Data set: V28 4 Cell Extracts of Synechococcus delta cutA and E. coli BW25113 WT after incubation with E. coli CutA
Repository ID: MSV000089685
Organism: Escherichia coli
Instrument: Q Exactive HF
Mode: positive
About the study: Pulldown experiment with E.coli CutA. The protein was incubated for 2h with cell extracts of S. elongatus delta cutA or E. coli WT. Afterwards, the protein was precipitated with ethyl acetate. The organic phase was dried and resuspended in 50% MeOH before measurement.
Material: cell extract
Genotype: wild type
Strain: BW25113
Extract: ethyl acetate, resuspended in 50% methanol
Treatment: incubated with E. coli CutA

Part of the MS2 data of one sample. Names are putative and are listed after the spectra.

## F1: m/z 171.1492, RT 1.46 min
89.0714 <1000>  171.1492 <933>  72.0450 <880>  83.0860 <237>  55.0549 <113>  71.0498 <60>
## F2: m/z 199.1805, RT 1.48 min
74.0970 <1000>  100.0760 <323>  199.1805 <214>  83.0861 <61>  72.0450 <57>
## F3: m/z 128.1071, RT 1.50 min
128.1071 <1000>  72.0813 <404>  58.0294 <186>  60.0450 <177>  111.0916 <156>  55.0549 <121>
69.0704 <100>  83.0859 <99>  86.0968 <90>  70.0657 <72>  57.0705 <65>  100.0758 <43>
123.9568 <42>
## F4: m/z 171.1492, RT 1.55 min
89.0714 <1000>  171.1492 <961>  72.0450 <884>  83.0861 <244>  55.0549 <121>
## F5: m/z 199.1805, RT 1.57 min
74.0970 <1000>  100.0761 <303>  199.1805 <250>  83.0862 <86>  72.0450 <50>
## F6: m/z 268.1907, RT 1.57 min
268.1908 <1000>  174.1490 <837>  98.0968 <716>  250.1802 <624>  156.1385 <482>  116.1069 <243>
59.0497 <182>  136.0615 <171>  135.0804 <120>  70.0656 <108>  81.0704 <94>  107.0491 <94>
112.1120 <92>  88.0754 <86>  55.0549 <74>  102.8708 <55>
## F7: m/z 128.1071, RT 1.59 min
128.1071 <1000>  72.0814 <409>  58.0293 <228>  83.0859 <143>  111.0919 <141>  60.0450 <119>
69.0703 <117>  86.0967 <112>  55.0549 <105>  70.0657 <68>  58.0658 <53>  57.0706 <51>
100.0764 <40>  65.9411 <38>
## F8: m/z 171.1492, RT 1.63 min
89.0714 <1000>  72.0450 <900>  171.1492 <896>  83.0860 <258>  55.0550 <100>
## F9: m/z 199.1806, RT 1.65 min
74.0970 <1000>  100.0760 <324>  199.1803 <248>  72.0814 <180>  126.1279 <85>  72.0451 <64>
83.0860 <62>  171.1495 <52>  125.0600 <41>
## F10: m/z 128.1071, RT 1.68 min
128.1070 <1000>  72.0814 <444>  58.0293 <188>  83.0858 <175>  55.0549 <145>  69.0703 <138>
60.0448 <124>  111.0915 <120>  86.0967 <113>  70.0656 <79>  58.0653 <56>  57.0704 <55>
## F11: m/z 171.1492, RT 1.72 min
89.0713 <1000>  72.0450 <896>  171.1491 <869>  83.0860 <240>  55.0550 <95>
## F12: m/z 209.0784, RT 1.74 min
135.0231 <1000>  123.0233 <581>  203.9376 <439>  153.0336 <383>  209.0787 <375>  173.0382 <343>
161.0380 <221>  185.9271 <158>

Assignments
F1 (171.1492): Likely formula C9H18N2O ([M+H]+, ion C9H19N2O+).
Peak assignments: 55.0549: C4H7+ loss of C5H12N2O | 71.0498: C4H7O+ loss of C5H12N2 | 72.0450: C3H6NO+ loss of C6H13N | 83.0860: C6H11+ loss of C3H8N2O | 89.0714: C3H9N2O+ loss of C6H10 | 171.1492: precursor
Ranked candidates for C9H18N2O [M+H]+: 3-Cyclohexyl-1,1-dimethylurea, CN(C)C(=O)NC1CCCCC1 (0.28) | not listed (0.72)
F2 (199.1805): Likely formula C11H22N2O ([M+H]+, ion C11H23N2O+). Class: Organic carbonic acids and derivatives.
Peak assignments: 72.0450: C3H6NO+ loss of C8H17N | 74.0970: C4H12N+ loss of C7H11NO | 83.0861: C6H11+ loss of C5H12N2O | 100.0760: C5H10NO+ loss of C6H13N | 199.1805: precursor
Ranked candidates for C11H22N2O [M+H]+: 3-cyclohexyl-1,1-diethylurea, CCN(CC)C(=O)NC1CCCCC1 (0.20) | not listed (0.80)
F3 (128.1071): Composition C7H14NO+; not identified further.
Peak assignments: 55.0549: C4H7+ loss of C3H7NO | 57.0705: C4H9+ loss of C3H5NO | 58.0294: C2H4NO+ loss of C5H10 | 60.0450: C2H6NO+ loss of C5H8 | 69.0704: C5H9+ loss of C2H5NO | 70.0657: C4H8N+ loss of C3H6O | 72.0813: C4H10N+ loss of C3H4O | 83.0859: C6H11+ loss of CH3NO | 86.0968: C5H12N+ loss of C2H2O | 100.0758: C5H10NO+ loss of C2H4 | 128.1071: precursor
F4 (171.1492): Likely formula C9H18N2O ([M+H]+, ion C9H19N2O+).
Peak assignments: 55.0549: C4H7+ loss of C5H12N2O | 72.0450: C3H6NO+ loss of C6H13N | 83.0861: C6H11+ loss of C3H8N2O | 89.0714: C3H9N2O+ loss of C6H10 | 171.1492: precursor
Ranked candidates for C9H18N2O [M+H]+: 3-Cyclohexyl-1,1-dimethylurea, CN(C)C(=O)NC1CCCCC1 (0.28) | not listed (0.72)
F5 (199.1805): Likely formula C11H22N2O ([M+H]+, ion C11H23N2O+).
Peak assignments: 72.0450: C3H6NO+ loss of C8H17N | 74.0970: C4H12N+ loss of C7H11NO | 83.0862: C6H11+ loss of C5H12N2O | 100.0761: C5H10NO+ loss of C6H13N | 199.1805: precursor
Ranked candidates for C11H22N2O [M+H]+: 3-cyclohexyl-1,1-diethylurea, CCN(CC)C(=O)NC1CCCCC1 (0.20) | not listed (0.80)
F6 (268.1907): Likely formula C15H25NO3 ([M+H]+, ion C15H26NO3+).
Peak assignments: 55.0549: C4H7+ | 59.0497: C3H7O+ | 70.0656: C4H8N+ loss of C11H18O3 | 81.0704: C6H9+ loss of C9H17NO3 | 88.0754: C4H10NO+ loss of C11H16O2 | 98.0968: C6H12N+ loss of C9H14O3 | 107.0491: C7H7O+ loss of C8H19NO2 | 112.1120: C7H14N+ loss of C8H12O3 | 116.1069: C6H14NO+ loss of C9H12O2 | 135.0804: C9H11O+ loss of C6H15NO2 | 156.1385: C9H18NO+ loss of C6H8O2 | 174.1490: C9H20NO2+ loss of C6H6O | 250.1802: C15H24NO2+ loss of H2O | 268.1908: precursor
Ranked candidates for C15H25NO3 [M+H]+: CC(O)CN(CC(C)O)CC(C)Oc1ccccc1 (in silico) (0.14) | CC(O)CN(CC(C)O)C(C)COc1ccccc1 (in silico) (0.05) | not listed (0.81)
F7 (128.1071): Composition C7H14NO+; not identified further.
Peak assignments: 55.0549: C4H7+ loss of C3H7NO | 57.0706: C4H9+ loss of C3H5NO | 58.0293: C2H4NO+ loss of C5H10 | 58.0658: C3H8N+ loss of C4H6O | 60.0450: C2H6NO+ loss of C5H8 | 69.0703: C5H9+ loss of C2H5NO | 70.0657: C4H8N+ loss of C3H6O | 72.0814: C4H10N+ loss of C3H4O | 83.0859: C6H11+ loss of CH3NO | 86.0967: C5H12N+ loss of C2H2O | 100.0764: C5H10NO+ loss of C2H4 | 128.1071: precursor
F8 (171.1492): Likely formula C9H18N2O ([M+H]+, ion C9H19N2O+).
Peak assignments: 55.0550: C4H7+ loss of C5H12N2O | 72.0450: C3H6NO+ loss of C6H13N | 83.0860: C6H11+ loss of C3H8N2O | 89.0714: C3H9N2O+ loss of C6H10 | 171.1492: precursor
Ranked candidates for C9H18N2O [M+H]+: 3-Cyclohexyl-1,1-dimethylurea, CN(C)C(=O)NC1CCCCC1 (0.28) | not listed (0.72)
F9 (199.1806): Likely formula C11H22N2O ([M+H]+, ion C11H23N2O+).
Peak assignments: 72.0451: C3H6NO+ loss of C8H17N | 72.0814: C4H10N+ loss of C7H13NO | 74.0970: C4H12N+ loss of C7H11NO | 83.0860: C6H11+ loss of C5H12N2O | 100.0760: C5H10NO+ loss of C6H13N | 126.1279: C8H16N+ loss of C3H7NO | 171.1495: C9H19N2O+ loss of C2H4 | 199.1803: precursor
Ranked candidates for C11H22N2O [M+H]+: 3-cyclohexyl-1,1-diethylurea, CCN(CC)C(=O)NC1CCCCC1 (0.24) | not listed (0.76)
F10 (128.1071): Composition C7H14NO+; not identified further.
Peak assignments: 55.0549: C4H7+ loss of C3H7NO | 57.0704: C4H9+ loss of C3H5NO | 58.0293: C2H4NO+ loss of C5H10 | 58.0653: C3H8N+ loss of C4H6O | 60.0448: C2H6NO+ loss of C5H8 | 69.0703: C5H9+ loss of C2H5NO | 70.0656: C4H8N+ loss of C3H6O | 72.0814: C4H10N+ loss of C3H4O | 83.0858: C6H11+ loss of CH3NO | 86.0967: C5H12N+ loss of C2H2O | 128.1070: precursor
F11 (171.1492): Likely formula C9H18N2O ([M+H]+, ion C9H19N2O+).
Peak assignments: 55.0550: C4H7+ loss of C5H12N2O | 72.0450: C3H6NO+ loss of C6H13N | 83.0860: C6H11+ loss of C3H8N2O | 89.0713: C3H9N2O+ loss of C6H10 | 171.1491: precursor
Ranked candidates for C9H18N2O [M+H]+: 3-Cyclohexyl-1,1-dimethylurea, CN(C)C(=O)NC1CCCCC1 (0.28) | not listed (0.72)
F12 (209.0784): Not annotated.
